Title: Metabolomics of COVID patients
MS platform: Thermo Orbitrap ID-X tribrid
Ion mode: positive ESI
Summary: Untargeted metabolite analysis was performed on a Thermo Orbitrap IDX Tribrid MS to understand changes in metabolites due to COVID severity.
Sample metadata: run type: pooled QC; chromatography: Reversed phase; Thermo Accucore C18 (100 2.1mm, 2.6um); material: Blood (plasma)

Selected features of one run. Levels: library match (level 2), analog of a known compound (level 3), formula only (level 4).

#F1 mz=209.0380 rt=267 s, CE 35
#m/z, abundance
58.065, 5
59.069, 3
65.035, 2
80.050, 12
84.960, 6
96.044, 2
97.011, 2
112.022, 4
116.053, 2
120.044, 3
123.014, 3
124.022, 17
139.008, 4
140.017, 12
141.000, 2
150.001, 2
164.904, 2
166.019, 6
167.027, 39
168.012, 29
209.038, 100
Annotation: Best ion formula, uncertain: C9H9N2O2S+.
Annotated peaks: 80.050: C5H6N+; 96.044: C5H6NO+; 97.011: C5H5S+; 112.022: C5H6NS+ (C4H3NO2 lost); 120.044: C7H6NO+ (C2H3NOS lost); 124.022: C6H6NS+ (C3H3NO2 lost); 139.008: C6H5NOS+•; 140.017: C6H6NOS+ (C3H3NO lost); 141.000: C6H5O2S+ (C3H4N2 lost); 150.001: C7H4NOS+ (C2H5NO lost); 166.019: C7H6N2OS+•; 167.027: C7H7N2OS+ (C2H2O lost); 168.012: C7H6NO2S+ (C2H3N lost); 209.038: C9H9N2O2S+ (precursor)

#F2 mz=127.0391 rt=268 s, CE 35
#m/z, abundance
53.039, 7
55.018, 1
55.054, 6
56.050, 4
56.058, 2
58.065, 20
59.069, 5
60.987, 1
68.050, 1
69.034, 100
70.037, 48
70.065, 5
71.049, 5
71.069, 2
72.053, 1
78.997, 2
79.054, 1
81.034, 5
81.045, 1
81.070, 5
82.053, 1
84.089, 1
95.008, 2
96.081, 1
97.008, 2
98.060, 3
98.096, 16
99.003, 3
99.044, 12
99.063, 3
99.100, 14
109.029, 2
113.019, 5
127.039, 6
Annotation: Ion formula C6H7O3+; adduct and structure open.
Annotated peaks: 53.039: C4H5+ (C2H2O3 lost); 55.054: C4H7+ (C2O3 lost); 69.034: C4H5O+ (C2H2O2 lost); 71.049: C4H7O+ (C2O2 lost); 81.034: C5H5O+ (CH2O2 lost); 99.044: C5H7O2+ (CO lost); 127.039: C6H7O3+ (precursor)

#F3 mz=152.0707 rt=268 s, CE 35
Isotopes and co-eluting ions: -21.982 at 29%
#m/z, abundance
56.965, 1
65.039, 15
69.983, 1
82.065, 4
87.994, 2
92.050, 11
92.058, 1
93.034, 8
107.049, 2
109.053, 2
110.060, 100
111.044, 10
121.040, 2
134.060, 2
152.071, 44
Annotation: C8H9NO2, seen as [M+H]+. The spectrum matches Acetaminophen, CC(=O)Nc1ccc(O)cc1 (MSI level 2). The spectrum does not separate it from 2-Acetamidophenol (CC(=O)Nc1ccccc1O). (Phenols).
Annotated peaks: 65.039: C5H5+ (C3H5NO2 lost); 82.065: C5H8N+ (C3H2O2 lost); 92.050: C6H6N+ (C2H4O2 lost); 93.034: C6H5O+ (C2H5NO lost); 110.060: C6H8NO+ (C2H2O lost); 111.044: C6H7O2+ (C2H3N lost); 134.060: C8H8NO+ (H2O lost); 152.071: C8H10NO2+ (precursor)

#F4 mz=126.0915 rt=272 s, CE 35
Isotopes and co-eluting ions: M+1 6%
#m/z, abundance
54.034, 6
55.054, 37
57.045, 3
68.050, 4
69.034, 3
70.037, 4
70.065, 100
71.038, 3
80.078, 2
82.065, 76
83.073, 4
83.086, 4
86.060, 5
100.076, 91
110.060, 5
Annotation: Ion formula C7H12NO+; adduct and structure open. Possibly formed in the source.
Annotated peaks: 54.034: C3H4N+ (C4H8O lost); 55.054: C4H7+ (C3H5NO lost); 68.050: C4H6N+ (C3H6O lost); 70.065: C4H8N+ (C3H4O lost); 82.065: C5H8N+ (C2H4O lost); 86.060: C4H8NO+ (C3H4 lost); 100.076: C5H10NO+ (C2H2 lost); 110.060: C6H8NO+ (CH4 lost)

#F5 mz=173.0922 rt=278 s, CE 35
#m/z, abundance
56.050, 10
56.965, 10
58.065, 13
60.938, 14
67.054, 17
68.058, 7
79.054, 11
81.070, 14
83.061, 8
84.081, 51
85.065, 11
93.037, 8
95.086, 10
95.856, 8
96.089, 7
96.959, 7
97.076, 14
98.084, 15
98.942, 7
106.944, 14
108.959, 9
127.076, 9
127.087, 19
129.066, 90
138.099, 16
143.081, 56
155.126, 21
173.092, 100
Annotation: Ion formula C7H13N2O3+; adduct and structure open.
Annotated peaks: 56.050: C3H6N+; 58.065: C3H8N+; 67.054: C5H7+; 79.054: C6H7+ (CH6N2O3 lost); 81.070: C6H9+ (CH4N2O3 lost); 83.061: C4H7N2+ (C3H6O3 lost); 84.081: C5H10N+ (C2H3NO3 lost); 85.065: C5H9O+ (C2H4N2O2 lost); 97.076: C5H9N2+ (C2H4O3 lost); 127.087: C6H11N2O+ (CH2O2 lost); 129.066: C5H9N2O2+ (C2H4O lost); 143.081: C6H11N2O2+ (CH2O lost); 173.092: C7H13N2O3+ (precursor)

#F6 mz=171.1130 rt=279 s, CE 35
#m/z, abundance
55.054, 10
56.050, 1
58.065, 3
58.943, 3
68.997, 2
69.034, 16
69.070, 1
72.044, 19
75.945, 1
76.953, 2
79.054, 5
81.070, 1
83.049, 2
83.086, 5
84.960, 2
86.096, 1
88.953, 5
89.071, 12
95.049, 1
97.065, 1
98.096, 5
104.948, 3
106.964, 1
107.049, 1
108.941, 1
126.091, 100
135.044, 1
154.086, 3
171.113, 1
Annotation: C8H14N2O2, [M+H]+: Levetiracetam or an isomer (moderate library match). C(C)C(C(N)=O)N1CCCC1=O. Class: Organic acids and derivatives / Carboxylic acids and derivatives.
Annotated peaks: 55.054: C4H7+; 56.050: C3H6N+; 58.065: C3H8N+; 69.034: C4H5O+; 83.086: C6H11+ (C2H4N2O2 lost); 98.096: C6H12N+ (C2H3NO2 lost); 126.091: C7H12NO+ (CH3NO lost); 154.086: C8H12NO2+ (NH3 lost); 171.113: C8H15N2O2+ (precursor)

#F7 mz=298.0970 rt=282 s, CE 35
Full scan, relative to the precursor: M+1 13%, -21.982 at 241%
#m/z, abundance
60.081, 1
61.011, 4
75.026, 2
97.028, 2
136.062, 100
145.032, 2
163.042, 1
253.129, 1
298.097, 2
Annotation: 5'-methylthioadenosine, CSCC1OC(n2cnc3c(N)ncnc32)C(O)C1O; C11H15N5O3S, [M+H]+. No standard was run. Likely class: 5'-deoxyribonucleosides.
Chance of each structure for C11H15N5O3S [M+H]+: 5'-methylthioadenosine, CSCC1OC(n2cnc3c(N)ncnc32)C(O)C1O, p=0.96; something else, p=0.04
Annotated peaks: 61.011: C2H5S+; 136.062: C5H6N5+ protonated adenine; 298.097: C11H16N5O3S+ (precursor)

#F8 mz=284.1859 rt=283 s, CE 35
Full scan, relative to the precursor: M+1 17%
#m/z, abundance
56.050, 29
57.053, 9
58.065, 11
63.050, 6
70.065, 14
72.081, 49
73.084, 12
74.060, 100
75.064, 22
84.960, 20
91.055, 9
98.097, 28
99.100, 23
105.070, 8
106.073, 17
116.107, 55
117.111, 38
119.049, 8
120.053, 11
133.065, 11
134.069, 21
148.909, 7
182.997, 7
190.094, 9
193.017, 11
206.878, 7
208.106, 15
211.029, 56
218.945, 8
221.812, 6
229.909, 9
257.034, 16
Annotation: Ion formula C15H26NO4+; adduct and structure open.
Annotated peaks: 56.050: C3H6N+; 58.065: C3H8N+; 70.065: C4H8N+; 72.081: C4H10N+; 74.060: C3H8NO+; 91.055: C7H7+; 98.097: C6H12N+; 105.070: C8H9+; 116.107: C6H14NO+; 119.049: C8H7O+; 133.065: C9H9O+
